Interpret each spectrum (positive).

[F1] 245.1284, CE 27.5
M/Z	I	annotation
56.9657	2
71.0499	3	C4H7O+
72.0816	2	C4H10N+
80.0501	7	C5H6N+
83.0497	2	C5H7O+
85.0290	4	C4H5O2+
86.0970	9	C5H12N+
93.0704	4	C7H9+
96.0449	2	C5H6NO+
98.9759	2
109.0526	3	C6H7NO+•
116.9864	2
118.0656	2	C8H8N+
122.0604	2	C7H8NO+
134.9965	2
146.0595	5	C9H8NO+
148.0756	5	C9H10NO+
149.0840	2	C9H11NO+•
159.0680	3	C10H9NO+•
160.0758	6	C10H10NO+
162.0914	3	C10H12NO+
186.0929	2
189.0432	2
200.1076	3	C13H14NO+
201.1152	2	C13H15NO+•
227.1196	2
228.1257	5	C14H16N2O+•
245.1284	100	C14H17N2O2+ (precursor)
Which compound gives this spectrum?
Ion formula C14H17N2O2+; adduct and structure open.

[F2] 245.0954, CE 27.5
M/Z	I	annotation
79.0548	4	C6H7+
81.0704	5	C6H9+
96.0812	17	C6H10N+
124.0758	100	C7H10NO+
156.0477	14	C7H10NOS+
199.0899	8	C9H15N2OS+
245.0957	14	C10H17N2O3S+ (precursor)
What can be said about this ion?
Likely formula C10H16N2O3S ([M+H]+, ion C10H17N2O3S+).
Structure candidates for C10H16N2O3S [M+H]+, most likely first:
- 0.16 NC(CSC1CC(=O)N2CCCC12)C(=O)O (in silico)
- 0.03 CCC(C)(O)C(=CC#N)SCC(N)C(=O)O
- 0.81 other

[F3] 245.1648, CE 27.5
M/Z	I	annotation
55.0551	6	C4H7+
70.0659	8	C4H8N+
72.0816	3	C4H10N+
82.0658	4	C5H8N+
96.0812	3	C6H10N+
98.0969	74	C6H12N+
136.1121	5	C9H14N+
148.0756	3	C9H10NO+
202.1225	7	C13H16NO+
203.1181	8	C12H15N2O+
245.1648	100	C15H21N2O+ (precursor)
Annotation?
Likely formula C15H20N2O ([M+H]+, ion C15H21N2O+).
Structure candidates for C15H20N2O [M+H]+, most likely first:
- 0.22 Rhombifoline, C=CCCN1CC2CC(C1)c1cccc(=O)n1C2
- 0.03 CC1CC2C3Cn4c(cccc4=O)C(CN2C)C13
- 0.03 Thermopsine, O=c1cccc2n1CC1CC2CN2CCCCC12
- 0.72 other

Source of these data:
Species named by the depositors: Ormosia hosiei
Acquired on: Q Exactive
Dataset: Reference metabolome of Ormosia hosiei, several tissues, redundant spectra removed
